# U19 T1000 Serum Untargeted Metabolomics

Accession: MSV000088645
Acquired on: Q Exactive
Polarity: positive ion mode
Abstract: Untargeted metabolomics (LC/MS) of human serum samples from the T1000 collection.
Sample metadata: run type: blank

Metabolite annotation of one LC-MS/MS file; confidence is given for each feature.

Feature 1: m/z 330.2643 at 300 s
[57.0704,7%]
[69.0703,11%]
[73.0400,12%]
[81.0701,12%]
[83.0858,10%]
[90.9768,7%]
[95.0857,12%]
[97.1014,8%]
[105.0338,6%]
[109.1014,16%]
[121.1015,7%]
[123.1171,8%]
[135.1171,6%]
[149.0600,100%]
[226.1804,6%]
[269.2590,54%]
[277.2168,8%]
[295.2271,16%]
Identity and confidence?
C18H36NO4+; most likely C18H32O4 as [M+NH4]+. No structure assigned.

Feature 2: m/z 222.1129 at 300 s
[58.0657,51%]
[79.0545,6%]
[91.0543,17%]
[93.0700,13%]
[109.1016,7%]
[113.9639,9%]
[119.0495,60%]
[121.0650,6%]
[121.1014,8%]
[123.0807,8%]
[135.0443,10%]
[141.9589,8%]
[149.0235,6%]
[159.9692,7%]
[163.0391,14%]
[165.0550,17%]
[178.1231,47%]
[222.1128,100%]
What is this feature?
Composition C12H16NO3+; not identified further.

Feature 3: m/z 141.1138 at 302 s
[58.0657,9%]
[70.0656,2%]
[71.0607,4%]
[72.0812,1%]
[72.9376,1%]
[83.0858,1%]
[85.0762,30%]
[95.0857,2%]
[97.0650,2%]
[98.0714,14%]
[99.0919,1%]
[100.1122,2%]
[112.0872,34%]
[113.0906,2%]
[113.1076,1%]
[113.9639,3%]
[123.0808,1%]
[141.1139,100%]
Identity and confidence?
C6H13N4+; most likely C6H12N4 as [M+H]+. No structure assigned.
Candidates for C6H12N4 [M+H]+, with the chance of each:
- 0.30 Methenamine, C1N2CN3CN1CN(C2)C3
- 0.15 1,3,5,7-tetrazatricyclo[5.1.1.13,5]decane, C1N2CN1CN1CN(C1)C2
- 0.05 1,3,6,8-tetrazatricyclo[4.3.1.03,8]decane, C1CN2CN3CN1CN2C3
- 0.50 something else

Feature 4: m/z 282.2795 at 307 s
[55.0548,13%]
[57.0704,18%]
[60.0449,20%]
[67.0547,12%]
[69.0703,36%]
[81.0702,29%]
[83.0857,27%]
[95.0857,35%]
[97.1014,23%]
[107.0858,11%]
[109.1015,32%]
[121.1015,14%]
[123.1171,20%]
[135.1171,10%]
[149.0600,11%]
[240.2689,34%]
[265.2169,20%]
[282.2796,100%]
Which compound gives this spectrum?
Composition C18H36NO+; not identified further.

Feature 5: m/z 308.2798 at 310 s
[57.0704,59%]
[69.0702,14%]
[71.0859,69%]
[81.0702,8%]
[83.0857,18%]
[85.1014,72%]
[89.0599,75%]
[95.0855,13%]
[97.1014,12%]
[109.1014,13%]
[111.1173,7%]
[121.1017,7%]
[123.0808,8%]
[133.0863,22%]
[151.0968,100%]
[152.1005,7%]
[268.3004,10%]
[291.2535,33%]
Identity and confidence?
C16H38NO4+; most likely C16H34O4 as [M+NH4]+. No structure assigned. Class: Organooxygen compounds.
Candidates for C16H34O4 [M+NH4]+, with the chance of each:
- 0.49 2-[2-(2-decoxyethoxy)ethoxy]ethanol, CCCCCCCCCCOCCOCCOCCO
- 0.14 2-[2-[2-(8-methylnonoxy)ethoxy]ethoxy]ethanol, CC(C)CCCCCCCOCCOCCOCCO
- 0.06 2-[2-[2-(3-methylnonoxy)ethoxy]ethoxy]ethanol, CCCCCCC(C)CCOCCOCCOCCO
- 0.04 2-[2-[2-(7-methylnonoxy)ethoxy]ethoxy]ethanol, CCC(C)CCCCCCOCCOCCOCCO
- 0.27 something else

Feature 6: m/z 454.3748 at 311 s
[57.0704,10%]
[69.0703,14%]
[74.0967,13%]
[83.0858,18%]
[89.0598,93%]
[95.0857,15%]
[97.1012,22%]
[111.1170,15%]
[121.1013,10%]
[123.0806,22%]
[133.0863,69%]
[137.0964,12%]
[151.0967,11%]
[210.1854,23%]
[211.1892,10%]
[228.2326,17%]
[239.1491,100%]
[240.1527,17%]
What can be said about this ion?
Composition C23H52NO7+; not identified further.

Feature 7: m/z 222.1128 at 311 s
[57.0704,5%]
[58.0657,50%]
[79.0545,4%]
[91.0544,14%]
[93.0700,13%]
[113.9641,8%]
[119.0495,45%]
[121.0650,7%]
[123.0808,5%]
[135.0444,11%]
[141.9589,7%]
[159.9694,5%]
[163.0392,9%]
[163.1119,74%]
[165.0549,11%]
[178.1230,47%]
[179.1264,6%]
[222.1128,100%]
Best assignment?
Composition C12H16NO3+; not identified further.

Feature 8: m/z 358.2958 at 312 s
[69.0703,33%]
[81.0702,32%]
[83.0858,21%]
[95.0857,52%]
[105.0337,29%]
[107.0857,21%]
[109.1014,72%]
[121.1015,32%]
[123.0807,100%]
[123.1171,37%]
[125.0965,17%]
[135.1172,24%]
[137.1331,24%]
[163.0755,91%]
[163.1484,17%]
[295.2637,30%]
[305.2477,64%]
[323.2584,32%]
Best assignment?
Composition C20H40NO4+; not identified further.

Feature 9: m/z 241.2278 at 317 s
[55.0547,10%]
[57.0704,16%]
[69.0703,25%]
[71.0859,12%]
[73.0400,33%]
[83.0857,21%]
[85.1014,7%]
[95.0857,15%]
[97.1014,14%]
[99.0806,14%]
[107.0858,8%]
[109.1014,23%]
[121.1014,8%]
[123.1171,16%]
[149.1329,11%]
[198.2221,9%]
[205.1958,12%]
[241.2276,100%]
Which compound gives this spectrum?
C14H29N2O+; most likely C14H28N2O as [M+H]+. No structure assigned.

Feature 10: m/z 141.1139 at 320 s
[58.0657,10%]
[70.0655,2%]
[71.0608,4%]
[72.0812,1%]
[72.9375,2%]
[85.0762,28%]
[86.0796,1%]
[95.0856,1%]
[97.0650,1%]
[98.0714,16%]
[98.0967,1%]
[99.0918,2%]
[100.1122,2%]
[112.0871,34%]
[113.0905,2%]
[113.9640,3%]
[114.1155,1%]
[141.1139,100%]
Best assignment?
C6H13N4+; most likely C6H12N4 as [M+H]+. No structure assigned.
Candidates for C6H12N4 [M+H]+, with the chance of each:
- 0.30 Methenamine, C1N2CN3CN1CN(C2)C3
- 0.15 1,3,5,7-tetrazatricyclo[5.1.1.13,5]decane, C1N2CN1CN1CN(C1)C2
- 0.05 1,3,6,8-tetrazatricyclo[4.3.1.03,8]decane, C1CN2CN3CN1CN2C3
- 0.50 something else

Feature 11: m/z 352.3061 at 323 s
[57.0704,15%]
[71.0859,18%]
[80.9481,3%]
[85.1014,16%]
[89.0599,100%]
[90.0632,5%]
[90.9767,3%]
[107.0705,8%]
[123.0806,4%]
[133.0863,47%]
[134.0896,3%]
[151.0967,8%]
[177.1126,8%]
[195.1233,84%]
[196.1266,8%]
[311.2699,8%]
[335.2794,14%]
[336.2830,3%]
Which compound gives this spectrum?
C18H42NO5+; most likely C18H38O5 as [M+NH4]+. No structure assigned. Class: Organooxygen compounds.
Candidates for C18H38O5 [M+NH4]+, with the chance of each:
- 0.37 2-[2-[2-(2-decoxyethoxy)ethoxy]ethoxy]ethanol, CCCCCCCCCCOCCOCCOCCOCCO
- 0.05 2-[2-[2-[2-(8-methylnonoxy)ethoxy]ethoxy]ethoxy]ethanol, CC(C)CCCCCCCOCCOCCOCCOCCO
- 0.58 something else

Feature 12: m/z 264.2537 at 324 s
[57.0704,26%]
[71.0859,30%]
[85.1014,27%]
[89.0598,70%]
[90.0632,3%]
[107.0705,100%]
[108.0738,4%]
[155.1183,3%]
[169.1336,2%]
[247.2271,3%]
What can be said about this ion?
C14H34NO3+; most likely C14H30O3 as [M+NH4]+. No structure assigned.
Candidates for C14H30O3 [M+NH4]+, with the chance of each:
- 0.24 2-(2-decoxyethoxy)ethanol, CCCCCCCCCCOCCOCCO
- 0.08 2-[2-(8-methylnonoxy)ethoxy]ethanol, CC(C)CCCCCCCOCCOCCO
- 0.04 2-[2-(7-methylnonoxy)ethoxy]ethanol, CCC(C)CCCCCCOCCOCCO
- 0.64 something else

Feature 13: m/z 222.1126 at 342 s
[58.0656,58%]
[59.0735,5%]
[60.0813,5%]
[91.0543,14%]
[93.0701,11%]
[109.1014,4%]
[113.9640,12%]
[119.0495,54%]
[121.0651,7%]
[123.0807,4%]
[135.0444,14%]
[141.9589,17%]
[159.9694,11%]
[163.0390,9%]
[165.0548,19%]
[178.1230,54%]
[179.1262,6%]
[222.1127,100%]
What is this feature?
Composition C12H16NO3+; not identified further.

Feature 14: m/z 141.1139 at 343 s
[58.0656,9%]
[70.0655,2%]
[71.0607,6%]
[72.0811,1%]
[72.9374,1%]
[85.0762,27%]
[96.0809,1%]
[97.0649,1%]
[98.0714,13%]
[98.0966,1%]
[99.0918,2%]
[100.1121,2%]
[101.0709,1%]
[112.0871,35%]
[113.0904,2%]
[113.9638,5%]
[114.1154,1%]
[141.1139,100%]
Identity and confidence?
Composition C6H13N4+; not identified further. Class: Diazinanes.
Candidates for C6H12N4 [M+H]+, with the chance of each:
- 0.30 Methenamine, C1N2CN3CN1CN(C2)C3
- 0.17 1,3,5,7-tetrazatricyclo[5.1.1.13,5]decane, C1N2CN1CN1CN(C1)C2
- 0.06 1,3,6,8-tetrazatricyclo[4.3.1.03,8]decane, C1CN2CN3CN1CN2C3
- 0.04 2-imidazolidin-2-ylideneimidazolidine, C1CNC(=C2NCCN2)N1
- 0.43 something else

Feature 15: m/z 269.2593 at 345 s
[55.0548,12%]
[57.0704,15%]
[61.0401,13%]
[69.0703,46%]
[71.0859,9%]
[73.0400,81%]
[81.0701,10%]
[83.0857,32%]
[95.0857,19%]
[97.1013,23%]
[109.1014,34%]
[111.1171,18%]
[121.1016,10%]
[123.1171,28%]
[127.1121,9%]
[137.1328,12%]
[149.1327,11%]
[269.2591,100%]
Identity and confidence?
Best ion formula, uncertain: C16H33N2O+.

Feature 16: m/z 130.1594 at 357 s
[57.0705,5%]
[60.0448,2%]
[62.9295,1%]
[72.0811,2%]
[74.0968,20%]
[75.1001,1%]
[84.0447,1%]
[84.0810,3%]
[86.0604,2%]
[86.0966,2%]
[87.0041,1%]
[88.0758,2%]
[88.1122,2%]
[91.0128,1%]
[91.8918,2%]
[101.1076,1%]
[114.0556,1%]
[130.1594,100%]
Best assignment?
Composition C8H20N+; not identified further. Class: Organonitrogen compounds.

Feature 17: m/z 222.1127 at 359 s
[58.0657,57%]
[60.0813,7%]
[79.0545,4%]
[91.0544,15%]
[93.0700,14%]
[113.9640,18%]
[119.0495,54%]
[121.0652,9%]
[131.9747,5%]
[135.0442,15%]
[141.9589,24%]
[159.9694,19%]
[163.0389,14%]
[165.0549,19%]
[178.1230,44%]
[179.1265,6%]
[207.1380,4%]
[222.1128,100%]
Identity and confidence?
Composition C12H16NO3+; not identified further.

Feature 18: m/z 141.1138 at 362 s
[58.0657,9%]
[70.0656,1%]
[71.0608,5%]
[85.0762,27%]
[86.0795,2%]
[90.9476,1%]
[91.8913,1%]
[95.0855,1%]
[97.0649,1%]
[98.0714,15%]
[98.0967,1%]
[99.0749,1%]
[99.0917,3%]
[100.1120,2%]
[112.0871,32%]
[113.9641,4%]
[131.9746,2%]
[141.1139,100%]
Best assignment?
Composition C6H13N4+; not identified further. Class: Diazinanes.
Candidates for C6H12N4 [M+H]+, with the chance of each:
- 0.30 Methenamine, C1N2CN3CN1CN(C2)C3
- 0.17 1,3,5,7-tetrazatricyclo[5.1.1.13,5]decane, C1N2CN1CN1CN(C1)C2
- 0.06 1,3,6,8-tetrazatricyclo[4.3.1.03,8]decane, C1CN2CN3CN1CN2C3
- 0.04 2-imidazolidin-2-ylideneimidazolidine, C1CNC(=C2NCCN2)N1
- 0.43 something else

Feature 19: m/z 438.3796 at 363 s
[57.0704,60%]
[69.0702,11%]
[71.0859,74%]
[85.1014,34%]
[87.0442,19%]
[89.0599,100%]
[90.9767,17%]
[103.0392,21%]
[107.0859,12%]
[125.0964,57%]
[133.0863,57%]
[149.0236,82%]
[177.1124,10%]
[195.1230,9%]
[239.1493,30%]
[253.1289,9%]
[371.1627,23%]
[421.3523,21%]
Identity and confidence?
C23H52NO6+; most likely C23H48O6 as [M+NH4]+. No structure assigned. Class: Organooxygen compounds.
Candidates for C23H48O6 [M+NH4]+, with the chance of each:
- 0.18 2-[2-[2-[2-(2-tridecoxyethoxy)ethoxy]ethoxy]ethoxy]ethanol, CCCCCCCCCCCCCOCCOCCOCCOCCOCCO
- 0.04 CC(C)CCCCCCCCCCOCCOCCOCCOCCOCCO
- 0.78 something else

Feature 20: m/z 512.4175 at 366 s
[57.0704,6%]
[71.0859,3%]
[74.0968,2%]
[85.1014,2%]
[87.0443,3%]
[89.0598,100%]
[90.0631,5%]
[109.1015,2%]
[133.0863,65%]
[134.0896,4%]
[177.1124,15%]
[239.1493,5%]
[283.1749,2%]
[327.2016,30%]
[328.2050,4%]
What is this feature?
C26H58NO8+; most likely C26H54O8 as [M+NH4]+. No structure assigned. Class: Organooxygen compounds.
Candidates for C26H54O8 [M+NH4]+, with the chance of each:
- 0.30 Dodecylheptaglycol, CCCCCCCCCCCCOCCOCCOCCOCCOCCOCCOCCO
- 0.05 CCCCCCCCCCC(C)OCCOCCOCCOCCOCCOCCOCCO (in silico)
- 0.65 something else

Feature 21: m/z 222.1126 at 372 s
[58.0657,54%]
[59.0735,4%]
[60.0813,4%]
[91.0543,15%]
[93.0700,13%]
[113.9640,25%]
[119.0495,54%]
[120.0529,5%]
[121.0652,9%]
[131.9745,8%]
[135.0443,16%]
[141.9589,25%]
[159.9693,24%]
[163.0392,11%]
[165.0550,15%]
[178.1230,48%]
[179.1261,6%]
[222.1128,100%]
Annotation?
Composition C12H16NO3+; not identified further.

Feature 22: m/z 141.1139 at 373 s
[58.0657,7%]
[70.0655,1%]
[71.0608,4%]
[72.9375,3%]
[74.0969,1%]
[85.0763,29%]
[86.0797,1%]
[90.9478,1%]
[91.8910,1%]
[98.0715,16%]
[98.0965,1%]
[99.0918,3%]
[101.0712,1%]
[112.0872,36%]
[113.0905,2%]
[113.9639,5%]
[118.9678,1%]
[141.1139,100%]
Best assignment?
C6H13N4+; most likely C6H12N4 as [M+H]+. No structure assigned. Class: Diazinanes.
Candidates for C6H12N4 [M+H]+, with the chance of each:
- 0.30 Methenamine, C1N2CN3CN1CN(C2)C3
- 0.17 1,3,5,7-tetrazatricyclo[5.1.1.13,5]decane, C1N2CN1CN1CN(C1)C2
- 0.06 1,3,6,8-tetrazatricyclo[4.3.1.03,8]decane, C1CN2CN3CN1CN2C3
- 0.04 2-imidazolidin-2-ylideneimidazolidine, C1CNC(=C2NCCN2)N1
- 0.43 something else

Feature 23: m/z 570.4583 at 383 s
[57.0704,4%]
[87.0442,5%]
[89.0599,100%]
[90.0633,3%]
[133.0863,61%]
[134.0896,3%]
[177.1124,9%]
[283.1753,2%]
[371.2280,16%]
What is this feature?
C29H64NO9+; most likely C29H60O9 as [M+NH4]+. No structure assigned. Class: Organooxygen compounds.
Candidates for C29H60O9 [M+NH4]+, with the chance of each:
- 0.26 CCCCCCCCCCCC(C)OCCOCCOCCOCCOCCOCCOCCOCCO
- 0.14 CCCCCCCCCCCCCOCCOCCOCCOCCOCCOCCOCCOCCO
- 0.04 CCCCCCCCCCC(CC)OCCOCCOCCOCCOCCOCCOCCOCCO (in silico)
- 0.03 CCCCCCC(CCCCCC)OCCOCCOCCOCCOCCOCCOCCOCCO (in silico)
- 0.53 something else

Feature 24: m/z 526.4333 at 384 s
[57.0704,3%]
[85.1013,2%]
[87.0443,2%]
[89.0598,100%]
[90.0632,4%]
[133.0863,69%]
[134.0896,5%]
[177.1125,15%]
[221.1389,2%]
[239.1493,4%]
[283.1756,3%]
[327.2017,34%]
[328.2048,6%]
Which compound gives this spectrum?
C27H60NO8+; most likely C27H56O8 as [M+NH4]+. No structure assigned. Class: Organooxygen compounds.
Candidates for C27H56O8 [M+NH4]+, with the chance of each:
- 0.19 CCCCCCCCCCCCCOCCOCCOCCOCCOCCOCCOCCO
- 0.10 CCCCCCCCCCCC(C)OCCOCCOCCOCCOCCOCCOCCO (in silico)
- 0.71 something else

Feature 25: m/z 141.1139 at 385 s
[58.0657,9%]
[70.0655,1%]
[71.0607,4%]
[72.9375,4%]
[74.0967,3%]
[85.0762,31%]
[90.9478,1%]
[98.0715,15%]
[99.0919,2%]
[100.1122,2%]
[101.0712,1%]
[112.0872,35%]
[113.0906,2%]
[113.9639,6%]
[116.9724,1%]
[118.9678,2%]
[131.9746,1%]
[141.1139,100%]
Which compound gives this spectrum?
C6H13N4+; most likely C6H12N4 as [M+H]+. No structure assigned. Class: Diazinanes.
Candidates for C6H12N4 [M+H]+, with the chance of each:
- 0.30 Methenamine, C1N2CN3CN1CN(C2)C3
- 0.17 1,3,5,7-tetrazatricyclo[5.1.1.13,5]decane, C1N2CN1CN1CN(C1)C2
- 0.06 1,3,6,8-tetrazatricyclo[4.3.1.03,8]decane, C1CN2CN3CN1CN2C3
- 0.04 2-imidazolidin-2-ylideneimidazolidine, C1CNC(=C2NCCN2)N1
- 0.43 something else

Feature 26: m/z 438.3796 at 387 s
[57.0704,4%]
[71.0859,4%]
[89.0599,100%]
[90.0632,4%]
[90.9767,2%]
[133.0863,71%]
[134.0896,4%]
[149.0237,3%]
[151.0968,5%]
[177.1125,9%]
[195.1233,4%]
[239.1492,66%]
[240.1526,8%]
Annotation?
C23H52NO6+; most likely C23H48O6 as [M+NH4]+. No structure assigned. Class: Organooxygen compounds.
Candidates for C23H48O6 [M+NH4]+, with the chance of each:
- 0.22 2-[2-[2-[2-(2-tridecoxyethoxy)ethoxy]ethoxy]ethoxy]ethanol, CCCCCCCCCCCCCOCCOCCOCCOCCOCCO
- 0.05 CCCCCCCCCCCC(C)OCCOCCOCCOCCOCCO (in silico)
- 0.73 something else

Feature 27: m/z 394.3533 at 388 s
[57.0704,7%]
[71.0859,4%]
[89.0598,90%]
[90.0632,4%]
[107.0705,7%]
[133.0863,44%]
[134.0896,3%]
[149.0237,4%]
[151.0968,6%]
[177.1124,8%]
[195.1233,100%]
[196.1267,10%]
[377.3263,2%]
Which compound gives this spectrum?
C21H48NO5+; most likely C21H44O5 as [M+NH4]+. No structure assigned. Class: Organooxygen compounds.
Candidates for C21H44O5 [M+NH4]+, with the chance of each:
- 0.13 2-[2-[2-(2-tridecoxyethoxy)ethoxy]ethoxy]ethanol, CCCCCCCCCCCCCOCCOCCOCCOCCO
- 0.06 2-[2-[2-(2-tridecan-7-yloxyethoxy)ethoxy]ethoxy]ethanol, CCCCCCC(CCCCCC)OCCOCCOCCOCCO
- 0.04 CCCCCCCCCCCC(C)OCCOCCOCCOCCO (in silico)
- 0.77 something else

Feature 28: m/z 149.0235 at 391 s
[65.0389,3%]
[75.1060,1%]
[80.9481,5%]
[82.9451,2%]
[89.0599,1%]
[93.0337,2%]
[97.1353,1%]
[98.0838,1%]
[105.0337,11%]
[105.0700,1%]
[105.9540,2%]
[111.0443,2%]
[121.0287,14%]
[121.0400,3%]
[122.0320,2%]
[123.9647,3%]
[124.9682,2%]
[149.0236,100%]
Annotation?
Composition C8H5O3+; not identified further.

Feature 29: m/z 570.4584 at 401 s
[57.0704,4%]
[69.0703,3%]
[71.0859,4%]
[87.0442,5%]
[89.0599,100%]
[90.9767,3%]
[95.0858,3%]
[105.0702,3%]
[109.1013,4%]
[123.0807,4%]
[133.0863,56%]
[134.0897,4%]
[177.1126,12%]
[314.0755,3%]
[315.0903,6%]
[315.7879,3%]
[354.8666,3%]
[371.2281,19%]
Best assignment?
C29H64NO9+; most likely C29H60O9 as [M+NH4]+. No structure assigned. Class: Organooxygen compounds.
Candidates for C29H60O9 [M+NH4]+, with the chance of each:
- 0.26 CCCCCCCCCCCC(C)OCCOCCOCCOCCOCCOCCOCCOCCO
- 0.14 CCCCCCCCCCCCCOCCOCCOCCOCCOCCOCCOCCOCCO
- 0.04 CCCCCCCCCCC(CC)OCCOCCOCCOCCOCCOCCOCCOCCO (in silico)
- 0.03 CCCCCCC(CCCCCC)OCCOCCOCCOCCOCCOCCOCCOCCO (in silico)
- 0.53 something else
